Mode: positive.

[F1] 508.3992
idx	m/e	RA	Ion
1	133.1005	9
2	147.1158	13
3	161.1326	9
4	175.1484	12
5	187.1467	15
6	189.1632	17	C14H21+
7	191.1785	17	C14H23+
8	203.1787	24
9	207.1736	29	C14H23O+
10	395.3287	18
11	413.3404	13	C28H45O2+ (loss of C2H9NO3)
12	431.3510	100	C28H47O3+ (loss of C2H7NO2)
13	432.3529	19
14	455.3519	28	C30H47O3+ (loss of 2 H2O + NH3)
Which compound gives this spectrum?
Likely formula C30H50O5 ([M+NH4]+, ion C30H54NO5+). (p = 0.94). It comes off at 7.2 min.

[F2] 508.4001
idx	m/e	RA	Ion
1	133.1002	11
2	135.1165	12
3	147.1165	16
4	161.1333	11
5	189.1637	20	C14H21+
6	191.1797	19	C14H23+
7	203.1797	26
8	207.1742	30	C14H23O+
9	217.1950	10	C16H25+
10	395.3304	23	C28H43O+ (loss of C2H11NO4)
11	413.3406	14	C28H45O2+ (loss of C2H9NO3)
12	431.3529	100	C28H47O3+ (loss of C2H7NO2)
13	432.3542	14
14	455.3489	31
Best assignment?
Likely formula C30H50O5 ([M+NH4]+, ion C30H54NO5+). (p = 0.94). It comes off at 7.2 min.

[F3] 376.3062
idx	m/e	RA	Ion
1	109.1007	6	C8H13+
2	121.1008	7
3	135.1171	9
4	217.1947	20
5	235.2054	40
6	236.2085	5
7	253.2144	34
8	277.2170	9	C18H29O2+ (loss of C2H13NO3)
9	281.2444	9
10	295.2271	100	C18H31O3+ (loss of C2H11NO2)
11	296.2285	17
12	313.2374	6	C18H33O4+ (loss of C2H9NO)
13	341.2672	78	C20H37O4+ (loss of H2O + NH3)
14	342.2697	12
Annotation?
Likely formula C20H38O5 ([M+NH4]+, ion C20H42NO5+). (p = 0.99). It comes off at 7.2 min.

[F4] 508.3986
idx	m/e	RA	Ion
1	109.1010	14	C8H13+
2	147.1179	24
3	175.1485	15
4	189.1648	24
5	191.1790	16	C14H23+
6	203.1781	33
7	205.1596	15	C14H21O+
8	207.1753	24
9	395.3295	20	C28H43O+ (loss of C2H11NO4)
10	413.3415	14	C28H45O2+ (loss of C2H9NO3)
11	431.3521	100	C28H47O3+ (loss of C2H7NO2)
12	432.3543	21
13	439.3575	12
14	455.3559	37
What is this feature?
Likely formula C30H50O5 ([M+NH4]+, ion C30H54NO5+). (p = 0.94). It comes off at 7.2 min.

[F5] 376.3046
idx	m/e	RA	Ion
1	95.0867	4
2	121.1012	8
3	123.1174	4
4	135.1170	7
5	217.1934	16
6	235.2058	35
7	253.2145	24
8	277.2152	9	C18H29O2+ (loss of C2H13NO3)
9	281.2456	10
10	295.2262	100	C18H31O3+ (loss of C2H11NO2)
11	296.2291	14
12	341.2690	67	C20H37O4+ (loss of H2O + NH3)
13	342.2702	8
14	359.2219	7
What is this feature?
Likely formula C20H38O5 ([M+NH4]+, ion C20H42NO5+). (p = 0.99). It comes off at 7.2 min.

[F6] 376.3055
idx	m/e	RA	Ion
1	109.1004	6	C8H13+
2	121.1016	8
3	135.1166	11
4	217.1953	19
5	235.2059	40
6	253.2161	29
7	277.2130	6
8	281.2466	7	C18H33O2+ (loss of C2H9NO3)
9	295.2264	100	C18H31O3+ (loss of C2H11NO2)
10	296.2306	16
11	313.2355	6
12	341.2687	67	C20H37O4+ (loss of H2O + NH3)
13	342.2726	10
14	359.2203	8
Identity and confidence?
Likely formula C20H38O5 ([M+NH4]+, ion C20H42NO5+). Likely class: Fatty Acyls. (p = 0.99). It comes off at 7.2 min.

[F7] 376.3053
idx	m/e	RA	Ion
1	109.1007	5	C8H13+
2	121.1010	8
3	135.1178	7
4	217.1939	18
5	235.2055	40
6	236.2110	6
7	253.2158	28
8	277.2154	6	C18H29O2+ (loss of C2H13NO3)
9	281.2469	8	C18H33O2+ (loss of C2H9NO3)
10	295.2262	100	C18H31O3+ (loss of C2H11NO2)
11	296.2297	16
12	341.2670	69	C20H37O4+ (loss of H2O + NH3)
13	342.2708	10
14	359.2221	9
What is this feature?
Likely formula C20H38O5 ([M+NH4]+, ion C20H42NO5+). (p = 0.99). It comes off at 7.2 min.

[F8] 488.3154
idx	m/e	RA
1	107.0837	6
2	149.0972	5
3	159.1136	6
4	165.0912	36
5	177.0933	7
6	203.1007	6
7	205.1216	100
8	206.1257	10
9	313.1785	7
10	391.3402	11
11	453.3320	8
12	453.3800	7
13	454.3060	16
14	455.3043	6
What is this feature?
No confident match or formula. It comes off at 7.3 min.

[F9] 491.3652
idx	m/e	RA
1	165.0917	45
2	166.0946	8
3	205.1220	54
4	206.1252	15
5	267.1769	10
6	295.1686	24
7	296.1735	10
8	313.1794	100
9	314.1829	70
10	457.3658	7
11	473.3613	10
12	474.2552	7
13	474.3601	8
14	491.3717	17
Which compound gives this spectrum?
Not annotated. It comes off at 7.4 min.

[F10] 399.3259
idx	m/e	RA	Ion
1	95.0855	19	C7H11+
2	107.0851	26	C8H11+
3	109.1016	34	C8H13+
4	121.0997	23
5	147.1154	22
6	149.1290	19
7	157.0994	17
8	161.1328	33
9	163.1113	20	C11H15O+
10	173.1357	18
11	363.3054	22	C27H39+ (loss of 2 H2O)
12	369.3115	22
13	381.3147	48	C27H41O+ (loss of H2O)
14	399.3253	100	C27H43O2+ (precursor)
What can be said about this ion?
Ion formula C27H43O2+; adduct and structure open. (p = 1.00). It comes off at 7.4 min.

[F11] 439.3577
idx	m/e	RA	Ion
1	121.1031	11
2	135.1169	9
3	149.1322	9
4	165.0912	39	C10H13O2+
5	175.1482	10
6	177.1633	11	C13H21+
7	189.1624	9
8	201.1614	9
9	205.1219	21	C13H17O2+
10	227.1884	12
11	227.1980	10
12	287.2359	9	C20H31O+ (loss of C10H16O)
13	421.3470	28	C30H45O+ (loss of H2O)
14	439.3547	100	C30H47O2+ (precursor)
What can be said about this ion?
Ion formula C30H47O2+; adduct and structure open. (p = 0.98). It comes off at 7.5 min.

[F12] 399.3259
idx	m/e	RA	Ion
1	109.1009	23	C8H13+
2	119.0865	11
3	121.1020	14
4	135.1172	20
5	161.1324	22
6	163.1112	17	C11H15O+
7	173.1340	13
8	203.1789	14
9	215.1800	17	C16H23+ (loss of C11H20O2)
10	363.3035	16	C27H39+ (loss of 2 H2O)
11	369.3099	13
12	381.3136	53	C27H41O+ (loss of H2O)
13	382.3117	12
14	399.3247	100	C27H43O2+ (precursor)
What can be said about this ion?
Ion formula C27H43O2+; adduct and structure open. (p = 0.99). It comes off at 7.5 min.

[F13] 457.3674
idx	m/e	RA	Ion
1	93.0701	17	C7H9+
2	107.0859	16	C8H11+
3	109.1011	25	C8H13+
4	135.1166	58
5	147.1167	18
6	173.1320	17	C13H17+
7	175.1487	21
8	177.1652	18
9	189.1647	17	C14H21+
10	203.1796	18
11	421.3456	42	C30H45O+ (loss of 2 H2O)
12	439.3550	92	C30H47O2+ (loss of H2O)
13	440.3584	24
14	457.3675	100	C30H49O3+ (precursor)
Identity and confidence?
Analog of 2a-Acetoxy-3,22-stictandione (CC(=O)OC1CC2(C)C(CCC3(C)C2CCC2C4(C)CCC(C)(C)C(=O)C4CCC23C)C(C)(C)C1=O); mass difference -42.0106, -C2H2O. Formula C30H48O3, [M+H]+. Treat the relationship as a lead only. It comes off at 7.6 min.

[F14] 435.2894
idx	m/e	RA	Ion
1	109.0638	7
2	121.1014	16
3	145.1004	9	C11H13+
4	149.0961	14	C10H13O+
5	157.1012	7	C12H13+
6	167.1067	100	C10H15O2+
7	168.1111	7
8	171.1188	12
9	213.1273	18	C15H17O+
10	215.1428	11	C15H19O+
11	233.1520	29
12	299.2008	13	C20H27O2+ (loss of C9H12O)
13	417.2786	9	C29H37O2+ (loss of H2O)
14	435.2869	20	C29H39O3+ (precursor)
Best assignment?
Ion formula C29H39O3+; adduct and structure open. (p = 0.99). It comes off at 7.6 min.

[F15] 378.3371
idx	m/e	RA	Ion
1	95.0855	6	C7H11+
2	109.1008	8	C8H13+
3	113.0964	12	C7H13O+
4	135.1164	9
5	149.1317	6
6	163.1474	8
7	189.1638	8	C14H21+ (loss of C10H23NO2)
8	191.1794	17	C14H23+ (loss of C10H21NO2)
9	207.1742	24	C14H23O+ (loss of C10H21NO)
10	325.2881	31	C24H37+ (loss of 2 H2O + NH3)
11	343.2990	100	C24H39O+ (loss of H2O + NH3)
12	344.3021	18
13	361.3096	82	C24H41O2+ (loss of NH3)
14	362.3129	16
Identity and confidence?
Likely formula C24H40O2 ([M+NH4]+, ion C24H44NO2+). (p = 0.97). It comes off at 7.7 min.
Chance of each structure for C24H40O2 [M+NH4]+: 0.14 Aglaiabbreviatin C, CC(=O)C1CCC2(C)C1CCC1C3(C)CCC(O)C(C)(C)C3CCC12C; 0.86 none of these

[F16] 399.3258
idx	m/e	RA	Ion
1	93.0699	20	C7H9+
2	107.0853	30	C8H11+
3	109.1000	16
4	123.1166	20
5	135.1164	19
6	147.1178	16
7	149.1332	17
8	159.1181	20
9	161.1317	22
10	175.1485	17
11	259.2047	19	C18H27O+ (loss of C9H16O)
12	363.3042	15	C27H39+ (loss of 2 H2O)
13	381.3140	61	C27H41O+ (loss of H2O)
14	399.3257	100	C27H43O2+ (precursor)
Best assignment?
Ion formula C27H43O2+; adduct and structure open. (p = 1.00). It comes off at 7.7 min.

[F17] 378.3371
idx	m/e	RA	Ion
1	95.0857	6	C7H11+
2	109.1010	8	C8H13+
3	113.0959	11	C7H13O+
4	135.1161	9
5	163.1473	9
6	189.1632	8	C14H21+ (loss of C10H23NO2)
7	191.1796	18	C14H23+ (loss of C10H21NO2)
8	203.1795	7
9	207.1745	25	C14H23O+ (loss of C10H21NO)
10	325.2886	31	C24H37+ (loss of 2 H2O + NH3)
11	343.2992	100	C24H39O+ (loss of H2O + NH3)
12	344.3019	17
13	361.3096	74	C24H41O2+ (loss of NH3)
14	362.3125	12
What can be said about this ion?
Likely formula C24H40O2 ([M+NH4]+, ion C24H44NO2+). (p = 0.97). It comes off at 7.7 min.
Chance of each structure for C24H40O2 [M+NH4]+: 0.14 Aglaiabbreviatin C, CC(=O)C1CCC2(C)C1CCC1C3(C)CCC(O)C(C)(C)C3CCC12C; 0.86 none of these

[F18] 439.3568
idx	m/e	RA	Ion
1	135.1168	17
2	145.1012	10	C11H13+
3	147.1165	13
4	159.1152	12
5	161.1309	9
6	165.0914	26	C10H13O2+
7	173.1338	8
8	175.1446	9
9	201.1621	17
10	203.1781	10
11	205.1232	11	C13H17O2+
12	231.1748	10	C16H23O+
13	421.3470	28	C30H45O+ (loss of H2O)
14	439.3548	100	C30H47O2+ (precursor)
Identity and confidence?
Ion formula C30H47O2+; adduct and structure open. (p = 1.00). It comes off at 7.7 min.

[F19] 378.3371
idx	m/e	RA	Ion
1	109.1015	10	C8H13+
2	113.0960	13	C7H13O+
3	123.1170	7
4	135.1175	9
5	163.1472	12
6	189.1636	8	C14H21+ (loss of C10H23NO2)
7	191.1795	19	C14H23+ (loss of C10H21NO2)
8	207.1738	26	C14H23O+ (loss of C10H21NO)
9	325.2886	31	C24H37+ (loss of 2 H2O + NH3)
10	326.2906	7
11	343.2992	100	C24H39O+ (loss of H2O + NH3)
12	344.3026	19
13	361.3102	76	C24H41O2+ (loss of NH3)
14	362.3135	13
What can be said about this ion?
Likely formula C24H40O2 ([M+NH4]+, ion C24H44NO2+). (p = 0.97). It comes off at 7.7 min.
Chance of each structure for C24H40O2 [M+NH4]+: 0.14 Aglaiabbreviatin C, CC(=O)C1CCC2(C)C1CCC1C3(C)CCC(O)C(C)(C)C3CCC12C; 0.86 none of these

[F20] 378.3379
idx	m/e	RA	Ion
1	95.0857	6	C7H11+
2	109.1007	10	C8H13+
3	113.0962	14	C7H13O+
4	123.1167	7
5	135.1168	11
6	163.1478	10
7	189.1638	8	C14H21+ (loss of C10H23NO2)
8	191.1797	21	C14H23+ (loss of C10H21NO2)
9	207.1743	26	C14H23O+ (loss of C10H21NO)
10	325.2894	34	C24H37+ (loss of 2 H2O + NH3)
11	343.2997	100	C24H39O+ (loss of H2O + NH3)
12	344.3024	18
13	361.3098	77	C24H41O2+ (loss of NH3)
14	362.3134	13
Identity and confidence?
Likely formula C24H40O2 ([M+NH4]+, ion C24H44NO2+). (p = 0.97). It comes off at 7.7 min.
Chance of each structure for C24H40O2 [M+NH4]+: 0.14 Aglaiabbreviatin C, CC(=O)C1CCC2(C)C1CCC1C3(C)CCC(O)C(C)(C)C3CCC12C; 0.86 none of these

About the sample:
Source given for the study: eudicotyledons
Mass spectrometer: Maxis II q-TOF
Preparation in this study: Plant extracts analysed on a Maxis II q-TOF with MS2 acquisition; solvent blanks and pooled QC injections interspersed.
Title: Various plant parts
